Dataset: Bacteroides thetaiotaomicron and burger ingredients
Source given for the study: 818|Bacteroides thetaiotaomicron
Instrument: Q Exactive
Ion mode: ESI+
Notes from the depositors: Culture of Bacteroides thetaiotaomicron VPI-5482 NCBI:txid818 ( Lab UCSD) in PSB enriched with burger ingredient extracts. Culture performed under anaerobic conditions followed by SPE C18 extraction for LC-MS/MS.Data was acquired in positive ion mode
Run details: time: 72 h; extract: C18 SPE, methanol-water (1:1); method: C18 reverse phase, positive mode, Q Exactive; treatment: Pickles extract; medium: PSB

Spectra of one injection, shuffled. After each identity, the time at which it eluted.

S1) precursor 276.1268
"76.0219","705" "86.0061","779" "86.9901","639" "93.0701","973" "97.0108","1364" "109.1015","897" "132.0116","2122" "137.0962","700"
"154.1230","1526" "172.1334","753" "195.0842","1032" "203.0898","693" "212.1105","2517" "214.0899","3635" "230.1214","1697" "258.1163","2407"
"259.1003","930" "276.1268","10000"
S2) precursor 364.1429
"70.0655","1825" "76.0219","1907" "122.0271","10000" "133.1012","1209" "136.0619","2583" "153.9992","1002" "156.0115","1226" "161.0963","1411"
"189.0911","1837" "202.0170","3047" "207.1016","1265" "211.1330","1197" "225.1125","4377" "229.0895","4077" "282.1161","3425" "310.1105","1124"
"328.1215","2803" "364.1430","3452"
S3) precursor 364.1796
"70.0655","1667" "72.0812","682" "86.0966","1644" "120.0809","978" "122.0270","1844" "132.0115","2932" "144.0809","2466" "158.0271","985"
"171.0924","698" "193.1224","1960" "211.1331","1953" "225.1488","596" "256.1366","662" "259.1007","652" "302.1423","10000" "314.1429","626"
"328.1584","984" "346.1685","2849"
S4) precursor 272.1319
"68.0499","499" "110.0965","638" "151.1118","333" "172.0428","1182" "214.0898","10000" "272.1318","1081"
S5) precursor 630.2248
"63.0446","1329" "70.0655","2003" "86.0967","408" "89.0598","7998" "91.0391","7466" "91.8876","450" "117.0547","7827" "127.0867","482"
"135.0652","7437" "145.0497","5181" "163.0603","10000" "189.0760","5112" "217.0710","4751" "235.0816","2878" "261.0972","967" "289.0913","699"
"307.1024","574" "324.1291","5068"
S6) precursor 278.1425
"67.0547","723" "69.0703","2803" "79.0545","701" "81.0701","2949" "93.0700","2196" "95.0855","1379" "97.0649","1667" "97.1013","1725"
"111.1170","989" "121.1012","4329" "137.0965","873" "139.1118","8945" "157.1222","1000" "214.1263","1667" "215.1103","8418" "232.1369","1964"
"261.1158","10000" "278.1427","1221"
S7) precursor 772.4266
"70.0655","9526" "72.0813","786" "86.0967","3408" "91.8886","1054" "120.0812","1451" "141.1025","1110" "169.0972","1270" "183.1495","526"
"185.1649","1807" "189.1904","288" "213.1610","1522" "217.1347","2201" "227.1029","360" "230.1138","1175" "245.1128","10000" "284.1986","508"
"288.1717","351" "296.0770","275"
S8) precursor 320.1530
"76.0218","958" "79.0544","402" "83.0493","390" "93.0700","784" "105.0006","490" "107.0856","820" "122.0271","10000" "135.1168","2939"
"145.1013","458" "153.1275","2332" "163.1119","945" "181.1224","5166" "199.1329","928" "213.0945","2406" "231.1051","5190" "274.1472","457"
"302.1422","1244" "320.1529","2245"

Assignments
S1 (276.1268): C12H22NO4S+; most likely C12H21NO4S as [M+H]+. No structure assigned. Class: Carboxylic acids and derivatives. tR 5.88 min.
Peak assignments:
- m/z 276.1268 C12H22NO4S+ precursor
- m/z 259.1003 C12H19O4S+ (NH3 lost)
- m/z 258.1163 C12H20NO3S+ (H2O lost)
- m/z 230.1214 C11H20NO2S+ (CH2O2 lost)
- m/z 214.0899 C10H16NO2S+ (C2H6O2 lost)
- m/z 212.1105 C11H18NOS+ (CH2O2 + H2O lost)
- m/z 195.0842 C11H15OS+ (CH7NO3 lost)
- m/z 172.1334 C9H18NO2+
- m/z 154.1230 C9H16NO+
- m/z 137.0962 C9H13O+
- m/z 132.0116 C4H6NO2S+
- m/z 109.1015 C8H13+
- m/z 97.0108 C5H5S+
- m/z 93.0701 C7H9+
- m/z 86.9901 C3H3OS+
- m/z 86.0061 C3H4NS+
- m/z 76.0219 C2H6NS+
Possible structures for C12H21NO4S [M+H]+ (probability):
- 2-(7-carboxyheptyl)-1,3-thiazolidine-4-carboxylic acid, O=C(O)CCCCCCCC1NC(C(=O)O)CS1, p=47%
- other, p=53%
S2 (364.1429): C15H26NO7S+; most likely C15H25NO7S as [M+H]+. No structure assigned. tR 5.88 min.
Peak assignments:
- m/z 364.1430 C15H26NO7S+ precursor
- m/z 328.1215 C15H22NO5S+ (2 H2O lost)
- m/z 310.1105 C15H20NO4S+ (3 H2O lost)
- m/z 282.1161 C14H20NO3S+ (CH6O4 lost)
- m/z 229.0895 C11H17O3S+
- m/z 225.1125 C12H17O4+
- m/z 211.1330 C12H19O3+
- m/z 207.1016 C12H15O3+
- m/z 202.0170 C7H8NO4S+
- m/z 189.0911 C12H13O2+
- m/z 161.0963 C11H13O+
- m/z 156.0115 C6H6NO2S+
- m/z 153.9992 C2H4NO7+
- m/z 133.1012 C10H13+
- m/z 122.0271 C3H8NO2S+
- m/z 76.0219 C2H6NS+
- m/z 70.0655 C4H8N+
S3 (364.1796): C16H30NO6S+; most likely C16H29NO6S as [M+H]+. No structure assigned. tR 6.36 min.
Peak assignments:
- m/z 346.1685 C16H28NO5S+ (H2O lost)
- m/z 328.1584 C16H26NO4S+ (2 H2O lost)
- m/z 314.1429 C15H24NO4S+ (CH6O2 lost)
- m/z 302.1423 C14H24NO4S+ (C2H6O2 lost)
- m/z 259.1007 C12H19O4S+
- m/z 256.1366 C13H22NO2S+
- m/z 225.1488 C13H21O3+
- m/z 211.1331 C12H19O3+
- m/z 193.1224 C12H17O2+
- m/z 158.0271 C6H8NO2S+
- m/z 144.0809 C10H10N+
- m/z 132.0115 C4H6NO2S+
- m/z 122.0270 C3H8NO2S+
- m/z 120.0809 C8H10N+
- m/z 86.0966 C5H12N+
- m/z 72.0812 C4H10N+
- m/z 70.0655 C4H8N+
S4 (272.1319): C13H22NO3S+; most likely C13H21NO3S as [M+H]+. No structure assigned. tR 5.70 min.
Peak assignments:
- m/z 272.1318 C13H22NO3S+ precursor
- m/z 214.0898 C10H16NO2S+ (C3H6O lost)
- m/z 172.0428 C7H10NO2S+
- m/z 110.0965 C7H12N+
- m/z 68.0499 C4H6N+
S5 (630.2248): Composition C24H40NO18+; not identified further. tR 6.64 min.
Peak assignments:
- m/z 324.1291 C12H22NO9+
- m/z 307.1024 C12H19O9+
- m/z 289.0913 C12H17O8+
- m/z 261.0972 C11H17O7+
- m/z 235.0816 C9H15O7+
- m/z 217.0710 C9H13O6+
- m/z 189.0760 C8H13O5+
- m/z 163.0603 C6H11O5+
- m/z 145.0497 C6H9O4+
- m/z 135.0652 C5H11O4+
- m/z 117.0547 C5H9O3+
- m/z 91.0391 C3H7O3+
- m/z 89.0598 C4H9O2+
- m/z 63.0446 C2H7O2+
S6 (278.1425): C12H24NO4S+; most likely C12H23NO4S as [M+H]+. No structure assigned. tR 5.99 min.
Peak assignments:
- m/z 278.1427 C12H24NO4S+ precursor
- m/z 261.1158 C12H21O4S+ (NH3 lost)
- m/z 232.1369 C11H22NO2S+ (CH2O2 lost)
- m/z 215.1103 C11H19O2S+ (CH5NO2 lost)
- m/z 214.1263 C11H20NOS+ (CH2O2 + H2O lost)
- m/z 157.1222 C9H17O2+
- m/z 139.1118 C9H15O+
- m/z 137.0965 C9H13O+
- m/z 121.1012 C9H13+
- m/z 111.1170 C8H15+
- m/z 97.1013 C7H13+
- m/z 97.0649 C6H9O+
- m/z 95.0855 C7H11+
- m/z 93.0700 C7H9+
- m/z 81.0701 C6H9+
- m/z 79.0545 C6H7+
- m/z 69.0703 C5H9+
- m/z 67.0547 C5H7+
Possible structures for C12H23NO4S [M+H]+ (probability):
- NC(CSCCCCCCCCC(=O)O)C(=O)O (in silico), p=15%
- other, p=85%
S7 (772.4266): Composition C38H58N7O10+; not identified further. tR 5.96 min.
Peak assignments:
- m/z 245.1128 C10H17N2O5+
- m/z 230.1138 C9H16N3O4+
- m/z 217.1347 C13H17N2O+
- m/z 213.1610 C11H21N2O2+
- m/z 185.1649 C10H21N2O+
- m/z 183.1495 C10H19N2O+
- m/z 169.0972 C8H13N2O2+
- m/z 141.1025 C7H13N2O+
- m/z 120.0812 C8H10N+
- m/z 86.0967 C5H12N+
- m/z 72.0813 C4H10N+
- m/z 70.0655 C4H8N+
S8 (320.1530): C14H26NO5S+; most likely C14H25NO5S as [M+H]+. No structure assigned. tR 5.93 min.
Peak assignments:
- m/z 320.1529 C14H26NO5S+ precursor
- m/z 302.1422 C14H24NO4S+ (H2O lost)
- m/z 274.1472 C13H24NO3S+ (CH2O2 lost)
- m/z 231.1051 C11H19O3S+ (C3H7NO2 lost)
- m/z 213.0945 C11H17O2S+
- m/z 199.1329 C11H19O3+
- m/z 181.1224 C11H17O2+
- m/z 163.1119 C11H15O+
- m/z 153.1275 C10H17O+
- m/z 145.1013 C11H13+
- m/z 135.1168 C10H15+
- m/z 122.0271 C3H8NO2S+
- m/z 107.0856 C8H11+
- m/z 105.0006 C3H5O2S+
- m/z 93.0700 C7H9+
- m/z 79.0544 C6H7+
- m/z 76.0218 C2H6NS+
Possible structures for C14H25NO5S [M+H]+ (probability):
- NC(CSC(CC=O)CCCCCCCC(=O)O)C(=O)O (in silico), p=8%
- NC(CSCCC(=O)CCCCCCCC(=O)O)C(=O)O (in silico), p=5%
- other, p=87%
